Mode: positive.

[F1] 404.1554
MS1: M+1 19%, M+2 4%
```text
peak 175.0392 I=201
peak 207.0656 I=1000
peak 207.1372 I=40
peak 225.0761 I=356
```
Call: C17H26NO10+; most likely C17H22O10 as [M+NH4]+. No structure assigned. Observed at 0.4 min. Energy setting: 30.
Peak formulas, by exact mass: 175.0392 = C10H7O3+; 207.0656 = C11H11O4+ (loss of C6H15NO6); 225.0761 = C11H13O5+ (loss of C6H13NO5)
Candidates for C17H22O10 [M+NH4]+, with the chance of each: Sinapic acid O-glucoside, COc1cc(C=CC(=O)O)cc(OC)c1OC1OC(CO)C(O)C(O)C1O (0.44); Sinapoylhexoside, COc1cc(C=CC(=O)OC2OC(CO)C(O)C(O)C2O)cc(OC)c1O (0.40); something else (0.16)

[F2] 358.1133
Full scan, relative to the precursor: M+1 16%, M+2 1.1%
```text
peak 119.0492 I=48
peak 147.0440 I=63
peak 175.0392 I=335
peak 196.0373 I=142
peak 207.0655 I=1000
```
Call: Composition C15H20NO9+; not identified further. Observed at 0.4 min. Energy setting: 30.
Peak formulas, by exact mass: 119.0492 = C8H7O+; 147.0440 = C9H7O2+; 175.0392 = C10H7O3+ (loss of C5H13NO6); 196.0373 = C9H8O5+•; 207.0655 = C11H11O4+ (loss of C4H9NO5)

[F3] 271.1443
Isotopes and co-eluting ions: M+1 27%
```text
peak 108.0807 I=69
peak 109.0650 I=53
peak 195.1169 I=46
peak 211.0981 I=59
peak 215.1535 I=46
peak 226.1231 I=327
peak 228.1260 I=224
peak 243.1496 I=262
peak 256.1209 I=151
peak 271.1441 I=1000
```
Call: C16H19N2O2+; most likely C16H18N2O2 as [M+H]+. No structure assigned. Observed at 0.7 min. Energy setting: 30.
Peak formulas, by exact mass: 108.0807 = C7H10N+ (loss of C9H9NO2); 109.0650 = C7H9O+ (loss of C9H10N2O); 195.1169 = C15H15+ (loss of CH4N2O2); 226.1231 = C15H16NO+ (loss of CH3NO); 228.1260 = C14H16N2O+•; 243.1496 = C15H19N2O+ (loss of CO); 256.1209 = C15H16N2O2+•; 271.1441 = C16H19N2O2+ precursor

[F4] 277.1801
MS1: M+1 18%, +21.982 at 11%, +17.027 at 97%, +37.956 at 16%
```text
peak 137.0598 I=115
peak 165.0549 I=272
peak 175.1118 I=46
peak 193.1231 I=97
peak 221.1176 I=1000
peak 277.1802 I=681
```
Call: Composition C17H25O3+; not identified further. Observed at 0.9 min. Energy setting: 30.
Peak formulas, by exact mass: 137.0598 = C8H9O2+ (loss of C9H16O); 165.0549 = C9H9O3+ (loss of C8H16); 175.1118 = C12H15O+ (loss of C5H10O2); 193.1231 = C12H17O2+ (loss of C5H8O); 221.1176 = C13H17O3+ (loss of C4H8); 277.1802 = C17H25O3+ precursor

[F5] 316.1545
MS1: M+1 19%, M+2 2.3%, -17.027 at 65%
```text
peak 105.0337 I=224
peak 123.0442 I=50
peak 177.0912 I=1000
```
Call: C18H22NO4+; most likely C18H18O4 as [M+NH4]+. No structure assigned. Likely class: Benzene and substituted derivatives. Observed at 1.0 min. Energy setting: 30.
Peak formulas, by exact mass: 105.0337 = C7H5O+; 123.0442 = C7H7O2+ (loss of C11H15NO2); 177.0912 = C11H13O2+ (loss of C7H9NO2)
Candidates for C18H18O4 [M+NH4]+, with the chance of each: 4-benzoyloxybutyl benzoate, O=C(OCCCCOC(=O)c1ccccc1)c1ccccc1 (0.18); 3-benzoyloxybutyl benzoate, CC(CCOC(=O)c1ccccc1)OC(=O)c1ccccc1 (0.06); 3-benzoyloxybutan-2-yl benzoate, CC(OC(=O)c1ccccc1)C(C)OC(=O)c1ccccc1 (0.05); something else (0.71)

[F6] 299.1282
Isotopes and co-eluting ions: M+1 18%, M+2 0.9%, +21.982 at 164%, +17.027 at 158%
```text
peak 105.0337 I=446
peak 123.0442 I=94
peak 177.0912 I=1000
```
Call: C18H19O4+; most likely C18H18O4 as [M+H]+. No structure assigned. Likely class: Benzene and substituted derivatives. Observed at 1.0 min. Energy setting: 30.
Peak formulas, by exact mass: 105.0337 = C7H5O+ (loss of C11H14O3); 123.0442 = C7H7O2+ (loss of C11H12O2); 177.0912 = C11H13O2+ (loss of C7H6O2)
Candidates for C18H18O4 [M+H]+, with the chance of each: 4-benzoyloxybutyl benzoate, O=C(OCCCCOC(=O)c1ccccc1)c1ccccc1 (0.17); 3-benzoyloxybutyl benzoate, CC(CCOC(=O)c1ccccc1)OC(=O)c1ccccc1 (0.08); something else (0.75)

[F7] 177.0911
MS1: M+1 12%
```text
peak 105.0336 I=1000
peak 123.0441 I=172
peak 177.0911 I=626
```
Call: Composition C11H13O2+; not identified further. Observed at 1.1 min. Energy setting: 30.
Peak formulas, by exact mass: 105.0336 = C7H5O+ (loss of C4H8O); 123.0441 = C7H7O2+ (loss of C4H6); 177.0911 = C11H13O2+ precursor

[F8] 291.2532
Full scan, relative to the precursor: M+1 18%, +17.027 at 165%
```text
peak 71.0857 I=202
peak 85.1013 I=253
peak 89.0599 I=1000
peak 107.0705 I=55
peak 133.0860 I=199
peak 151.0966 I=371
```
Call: Composition C16H35O4+; not identified further. Observed at 1.2 min. Energy setting: 30.
Peak formulas, by exact mass: 71.0857 = C5H11+; 85.1013 = C6H13+; 107.0705 = C4H11O3+ (loss of C12H24O); 151.0966 = C6H15O4+ (loss of C10H20)

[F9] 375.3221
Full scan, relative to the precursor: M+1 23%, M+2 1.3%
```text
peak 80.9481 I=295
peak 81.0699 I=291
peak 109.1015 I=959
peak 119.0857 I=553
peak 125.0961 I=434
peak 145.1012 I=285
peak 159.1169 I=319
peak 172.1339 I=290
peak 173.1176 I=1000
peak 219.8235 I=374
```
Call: Precursor ion composition C20H43N2O4+; no structure assigned. Observed at 1.6 min. Energy setting: 30.
Peak formulas, by exact mass: 81.0699 = C6H9+; 109.1015 = C8H13+; 119.0857 = C9H11+; 125.0961 = C8H13O+; 145.1012 = C11H13+; 159.1169 = C12H15+; 172.1339 = C9H18NO2+; 173.1176 = C9H17O3+

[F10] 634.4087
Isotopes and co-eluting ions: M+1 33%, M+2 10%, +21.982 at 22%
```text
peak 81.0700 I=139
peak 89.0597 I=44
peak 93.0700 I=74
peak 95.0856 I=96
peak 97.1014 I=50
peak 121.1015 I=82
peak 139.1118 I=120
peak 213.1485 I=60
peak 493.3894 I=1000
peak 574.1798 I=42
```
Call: Composition C32H61NO9P+; not identified further. Likely class: Glycerophospholipids. Observed at 1.6 min. Energy setting: 30.
Peak formulas, by exact mass: 81.0700 = C6H9+; 93.0700 = C7H9+; 95.0856 = C7H11+; 97.1014 = C7H13+; 121.1015 = C9H13+; 139.1118 = C9H15O+; 213.1485 = C12H21O3+; 493.3894 = C30H53O5+ (loss of C2H8NO4P)

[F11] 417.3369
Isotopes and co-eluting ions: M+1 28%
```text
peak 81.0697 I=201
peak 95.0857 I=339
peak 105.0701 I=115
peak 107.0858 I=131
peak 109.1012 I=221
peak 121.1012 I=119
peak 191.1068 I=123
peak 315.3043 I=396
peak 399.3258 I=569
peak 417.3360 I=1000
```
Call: Composition C27H45O3+; not identified further. Observed at 2.7 min. Energy setting: 30.
Peak formulas, by exact mass: 81.0697 = C6H9+; 95.0857 = C7H11+; 105.0701 = C8H9+; 107.0858 = C8H11+; 109.1012 = C8H13+; 121.1012 = C9H13+; 191.1068 = C12H15O2+; 315.3043 = C23H39+ (loss of C4H6O3); 399.3258 = C27H43O2+ (loss of H2O); 417.3360 = C27H45O3+ precursor

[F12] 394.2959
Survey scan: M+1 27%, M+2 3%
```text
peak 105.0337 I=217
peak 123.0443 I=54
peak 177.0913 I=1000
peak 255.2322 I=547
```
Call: Composition C23H40NO4+; not identified further. Observed at 3.3 min. Energy setting: 30.
Peak formulas, by exact mass: 105.0337 = C7H5O+; 123.0443 = C7H7O2+; 177.0913 = C11H13O2+; 255.2322 = C16H31O2+ (loss of C7H9NO2)

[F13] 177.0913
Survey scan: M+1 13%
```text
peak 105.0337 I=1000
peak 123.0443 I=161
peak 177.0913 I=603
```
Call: Composition C11H13O2+; not identified further. Observed at 3.3 min. Energy setting: 30.
Peak formulas, by exact mass: 105.0337 = C7H5O+ (loss of C4H8O); 123.0443 = C7H7O2+ (loss of C4H6); 177.0913 = C11H13O2+ precursor

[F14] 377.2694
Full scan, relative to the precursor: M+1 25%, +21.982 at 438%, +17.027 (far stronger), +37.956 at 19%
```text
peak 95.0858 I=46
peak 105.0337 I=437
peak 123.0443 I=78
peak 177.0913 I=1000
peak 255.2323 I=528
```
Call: Best ion formula, uncertain: C23H37O4+. Observed at 3.4 min. Energy setting: 30.
Peak formulas, by exact mass: 95.0858 = C7H11+; 105.0337 = C7H5O+; 123.0443 = C7H7O2+; 177.0913 = C11H13O2+; 255.2323 = C16H31O2+ (loss of C7H6O2)

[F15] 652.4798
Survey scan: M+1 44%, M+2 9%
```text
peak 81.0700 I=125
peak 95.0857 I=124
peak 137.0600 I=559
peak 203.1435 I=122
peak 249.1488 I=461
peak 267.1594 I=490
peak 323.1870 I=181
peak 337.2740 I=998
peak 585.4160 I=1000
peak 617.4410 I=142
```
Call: C37H66NO8+; most likely C37H62O8 as [M+NH4]+. No structure assigned. Observed at 3.4 min. Energy setting: 30.
Peak formulas, by exact mass: 81.0700 = C6H9+; 95.0857 = C7H11+; 137.0600 = C8H9O2+; 203.1435 = C14H19O+; 249.1488 = C15H21O3+; 267.1594 = C15H23O4+; 337.2740 = C21H37O3+; 585.4160 = C36H57O6+ (loss of CH9NO2); 617.4410 = C37H61O7+ (loss of H2O + NH3)

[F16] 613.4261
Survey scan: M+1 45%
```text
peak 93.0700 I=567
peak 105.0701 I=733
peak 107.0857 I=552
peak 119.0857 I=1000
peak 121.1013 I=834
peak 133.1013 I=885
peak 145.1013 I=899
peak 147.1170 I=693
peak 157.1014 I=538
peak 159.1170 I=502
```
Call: Best ion formula, uncertain: C41H57O4+. Observed at 3.4 min. Energy setting: 30.
Peak formulas, by exact mass: 93.0700 = C7H9+; 105.0701 = C8H9+; 107.0857 = C8H11+; 119.0857 = C9H11+; 121.1013 = C9H13+; 133.1013 = C10H13+; 145.1013 = C11H13+; 147.1170 = C11H15+; 157.1014 = C12H13+; 159.1170 = C12H15+

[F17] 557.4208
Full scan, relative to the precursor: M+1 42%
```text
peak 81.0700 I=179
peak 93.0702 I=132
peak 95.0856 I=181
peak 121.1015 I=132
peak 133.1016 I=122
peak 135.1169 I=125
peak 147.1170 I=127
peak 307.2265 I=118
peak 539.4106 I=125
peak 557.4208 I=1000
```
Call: Composition C35H57O5+; not identified further. Observed at 3.5 min. Energy setting: 30.
Peak formulas, by exact mass: 81.0700 = C6H9+; 93.0702 = C7H9+; 95.0856 = C7H11+; 121.1015 = C9H13+; 133.1016 = C10H13+; 135.1169 = C10H15+; 147.1170 = C11H15+; 307.2265 = C19H31O3+; 539.4106 = C35H55O4+ (loss of H2O); 557.4208 = C35H57O5+ precursor

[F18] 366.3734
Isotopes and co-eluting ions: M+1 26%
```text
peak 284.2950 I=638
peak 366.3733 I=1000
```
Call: C24H48NO+; most likely C24H47NO as [M+H]+. No structure assigned. Observed at 4.0 min. Energy setting: 30.
Peak formulas, by exact mass: 284.2950 = C18H38NO+ (loss of C6H10); 366.3733 = C24H48NO+ precursor
Candidates for C24H47NO [M+H]+, with the chance of each: N-cyclohexyloctadecanamide, CCCCCCCCCCCCCCCCCC(=O)NC1CCCCC1 (0.46); something else (0.54)

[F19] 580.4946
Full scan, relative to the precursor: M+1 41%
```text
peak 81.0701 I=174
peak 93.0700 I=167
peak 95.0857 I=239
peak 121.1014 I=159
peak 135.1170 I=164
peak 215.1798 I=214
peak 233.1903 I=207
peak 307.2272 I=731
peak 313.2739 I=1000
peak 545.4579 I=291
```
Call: Head-group and chain ions give diacylglycerol: DG 16:0_16:3, C35H62O5, [M+NH4]+. Observed at 5.3 min. Energy setting: 30.
Peak formulas, by exact mass: 81.0701 = C6H9+; 93.0700 = C7H9+; 95.0857 = C7H11+; 121.1014 = C9H13+; 135.1170 = C10H15+; 215.1798 = C16H23+; 233.1903 = C16H25O+; 307.2272 = C19H31O3+; 313.2739 = C19H37O3+; 545.4579 = C35H61O4+ (loss of H2O + NH3)

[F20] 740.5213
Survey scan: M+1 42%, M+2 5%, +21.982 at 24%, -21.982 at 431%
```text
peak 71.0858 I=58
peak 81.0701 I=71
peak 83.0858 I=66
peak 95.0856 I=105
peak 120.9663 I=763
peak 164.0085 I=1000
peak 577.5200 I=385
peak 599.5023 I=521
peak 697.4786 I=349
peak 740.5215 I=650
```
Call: C39H76NNaO8P+; most likely C39H76NO8P as [M+Na]+. No structure assigned. Observed at 5.6 min. Energy setting: 30.
Peak formulas, by exact mass: 71.0858 = C5H11+; 81.0701 = C6H9+; 83.0858 = C6H11+; 95.0856 = C7H11+; 164.0085 = C2H8NNaO4P+; 577.5200 = C37H69O4+ (loss of C2H7NNaO4P); 599.5023 = C37H68NaO4+ (loss of C2H8NO4P); 697.4786 = C37H71NaO8P+ (loss of C2H5N); 740.5215 = C39H76NNaO8P+ precursor

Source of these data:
Source: Arabidopsis thaliana
MS platform: Thermo Q Exactive HF hybrid Orbitrap
Sample: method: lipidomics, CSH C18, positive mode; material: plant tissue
Title: Arabidopsis Nit1 knockout metabolomics
Repository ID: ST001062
